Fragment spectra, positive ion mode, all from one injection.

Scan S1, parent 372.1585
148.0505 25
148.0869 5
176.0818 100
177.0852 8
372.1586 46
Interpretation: C19H22ClN5O, seen as [M+H]+; assigned to Trazodone, O=c1n(CCCN2CCN(c3cccc(Cl)c3)CC2)nc2ccccn12. Class: Diazinanes. (p = 1.00). RT = 174 s.
Peak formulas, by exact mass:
- 372.1586 C19H23ClN5O+ (precursor)
- 176.0818 C9H10N3O+ (*CCCn1nc2ccccn2c1=O)
- 148.0869 C8H10N3+
- 148.0505 C7H6N3O+ (*Cn1nc2ccccn2c1=O)
Chance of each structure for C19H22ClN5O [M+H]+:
- Trazodone, O=c1n(CCCN2CCN(c3cccc(Cl)c3)CC2)nc2ccccn12 1.00
- something else 0.00

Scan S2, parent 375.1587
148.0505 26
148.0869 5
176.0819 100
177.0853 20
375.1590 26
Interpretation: No confident match or formula. RT = 175 s

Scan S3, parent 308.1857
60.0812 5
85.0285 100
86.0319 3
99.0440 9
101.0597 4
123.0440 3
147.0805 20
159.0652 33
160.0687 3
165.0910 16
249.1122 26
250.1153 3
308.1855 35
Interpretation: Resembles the [M]+ spectrum of Benzoyl-carnitine (C[N+](C)(C)CC(CC(=O)O)OC(=O)c1ccccc1, m/z 266.1387); the precursor differs by +C3H6. Ion formula C17H26NO4+. The scaffold is a hypothesis. RT = 189 s.
Peak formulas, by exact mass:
- 308.1855 C17H26NO4+ (precursor)
- 249.1122 C14H17O4+ (loss of C3H9N)
- 165.0910 C10H13O2+
- 147.0805 C10H11O+
- 123.0440 C7H7O2+
- 85.0285 C4H5O2+
- 60.0812 C3H10N+

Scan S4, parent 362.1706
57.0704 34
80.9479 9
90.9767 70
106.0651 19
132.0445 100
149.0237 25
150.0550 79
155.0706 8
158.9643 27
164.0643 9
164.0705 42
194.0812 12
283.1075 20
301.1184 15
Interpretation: Likely formula C18H20N2O5 ([M+NH4]+, ion C18H24N3O5+). Class: Benzene and substituted derivatives. (p = 0.97). RT = 222 s.
Peak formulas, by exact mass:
- 301.1184 C16H17N2O4+ (loss of C2H7NO)
- 283.1075 C16H15N2O3+ (loss of C2H9NO2)
- 194.0812 C10H12NO3+
- 164.0705 C9H10NO2+
- 155.0706 C8H11O3+
- 150.0550 C8H8NO2+
- 149.0237 C8H5O3+
- 132.0445 C8H6NO+
- 106.0651 C7H8N+
- 57.0704 C4H9+
Chance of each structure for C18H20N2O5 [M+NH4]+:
- COC(=O)Nc1ccc(Cc2ccc(NC(=O)OCCO)cc2)cc1 (in silico) 0.22
- something else 0.78

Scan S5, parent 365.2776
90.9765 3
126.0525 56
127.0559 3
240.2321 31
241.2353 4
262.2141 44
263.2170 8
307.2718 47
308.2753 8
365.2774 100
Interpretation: [M+Na]+ of C19H38N2O3: Lauramidopropyl betaine, CCCCCCCCCCCC(=O)NCCC[N+](C)(C)CC(=O)[O-], or an isomer much like it. Class: Carboxylic acids and derivatives. (p = 0.93). RT = 242 s.
Peak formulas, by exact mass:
- 365.2774 C19H38N2NaO3+ (precursor)
- 307.2718 C17H36N2NaO+ (loss of C2H2O2)
- 262.2141 C15H29NNaO+
- 240.2321 C15H30NO+
- 126.0525 C4H9NNaO2+
Chance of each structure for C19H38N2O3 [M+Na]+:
- Lauramidopropyl betaine, CCCCCCCCCCCC(=O)NCCC[N+](C)(C)CC(=O)[O-] 0.93
- something else 0.07

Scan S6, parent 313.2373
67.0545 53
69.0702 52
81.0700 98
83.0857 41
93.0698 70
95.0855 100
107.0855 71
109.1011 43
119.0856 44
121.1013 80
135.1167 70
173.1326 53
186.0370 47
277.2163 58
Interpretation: Composition C18H33O4+; not identified further. (p = 1.00). RT = 261 s.
Peak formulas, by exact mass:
- 277.2163 C18H29O2+ (loss of 2 H2O)
- 135.1167 C10H15+
- 121.1013 C9H13+
- 119.0856 C9H11+
- 109.1011 C8H13+
- 107.0855 C8H11+
- 95.0855 C7H11+
- 93.0698 C7H9+
- 83.0857 C6H11+
- 81.0700 C6H9+
- 69.0702 C5H9+
- 67.0545 C5H7+

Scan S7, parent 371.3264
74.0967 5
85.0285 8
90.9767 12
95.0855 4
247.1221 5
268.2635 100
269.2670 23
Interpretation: Composition C21H43N2O3+; not identified further. (p = 0.99). RT = 271 s.
Peak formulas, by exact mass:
- 268.2635 C17H34NO+
- 85.0285 C4H5O2+
- 74.0967 C4H12N+

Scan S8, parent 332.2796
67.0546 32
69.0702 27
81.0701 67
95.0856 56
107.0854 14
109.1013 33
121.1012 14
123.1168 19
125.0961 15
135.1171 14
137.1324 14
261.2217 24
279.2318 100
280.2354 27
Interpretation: Likely formula C18H34O4 ([M+NH4]+, ion C18H38NO4+). (p = 0.93). RT = 279 s.
Peak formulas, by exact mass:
- 279.2318 C18H31O2+ (loss of 2 H2O + NH3)
- 261.2217 C18H29O+ (loss of H9NO3)
- 137.1324 C10H17+
- 135.1171 C10H15+
- 125.0961 C8H13O+
- 123.1168 C9H15+
- 121.1012 C9H13+
- 109.1013 C8H13+
- 107.0854 C8H11+
- 95.0856 C7H11+
- 81.0701 C6H9+
- 69.0702 C5H9+
- 67.0546 C5H7+

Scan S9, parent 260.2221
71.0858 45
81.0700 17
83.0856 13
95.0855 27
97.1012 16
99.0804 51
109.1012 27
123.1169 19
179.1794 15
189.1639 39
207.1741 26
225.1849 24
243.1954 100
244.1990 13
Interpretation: Composition C14H30NO3+; not identified further. (p = 1.00). RT = 285 s.
Peak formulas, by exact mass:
- 243.1954 C14H27O3+ (loss of NH3)
- 225.1849 C14H25O2+ (loss of H2O + NH3)
- 207.1741 C14H23O+ (loss of 2 H2O + NH3)
- 189.1639 C14H21+ (loss of H9NO3)
- 179.1794 C13H23+ (loss of CH7NO3)
- 123.1169 C9H15+
- 109.1012 C8H13+
- 99.0804 C6H11O+
- 97.1012 C7H13+
- 95.0855 C7H11+
- 83.0856 C6H11+
- 81.0700 C6H9+
- 71.0858 C5H11+

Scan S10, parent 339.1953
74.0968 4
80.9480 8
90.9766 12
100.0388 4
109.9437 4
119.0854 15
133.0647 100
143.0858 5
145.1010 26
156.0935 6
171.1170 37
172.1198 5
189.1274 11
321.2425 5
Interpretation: Composition C22H27O3+; not identified further. Class: Benzene and substituted derivatives. (p = 1.00). RT = 285 s.
Peak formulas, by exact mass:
- 189.1274 C13H17O+
- 171.1170 C13H15+
- 145.1010 C11H13+
- 143.0858 C11H11+
- 133.0647 C9H9O+
- 119.0854 C9H11+

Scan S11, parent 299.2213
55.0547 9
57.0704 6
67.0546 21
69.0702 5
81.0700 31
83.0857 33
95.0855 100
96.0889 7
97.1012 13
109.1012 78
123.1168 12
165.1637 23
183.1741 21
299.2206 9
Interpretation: Composition C17H31O4+; not identified further. (p = 0.99). RT = 287 s.
Peak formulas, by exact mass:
- 299.2206 C17H31O4+ (precursor)
- 183.1741 C12H23O+
- 165.1637 C12H21+
- 123.1168 C9H15+
- 109.1012 C8H13+
- 97.1012 C7H13+
- 95.0855 C7H11+
- 83.0857 C6H11+
- 81.0700 C6H9+
- 69.0702 C5H9+
- 67.0546 C5H7+
- 57.0704 C4H9+
- 55.0547 C4H7+

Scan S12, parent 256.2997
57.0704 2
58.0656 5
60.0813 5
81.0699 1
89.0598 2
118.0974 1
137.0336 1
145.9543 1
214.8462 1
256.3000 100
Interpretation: Composition C17H38N+; not identified further. (p = 1.00). RT = 292 s.
Peak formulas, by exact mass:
- 256.3000 C17H38N+ (precursor)
- 60.0813 C3H10N+
- 58.0656 C3H8N+
- 57.0704 C4H9+

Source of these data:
Organism or sample type: Homo sapiens
Acquired on: Q Exactive
Material: human milk
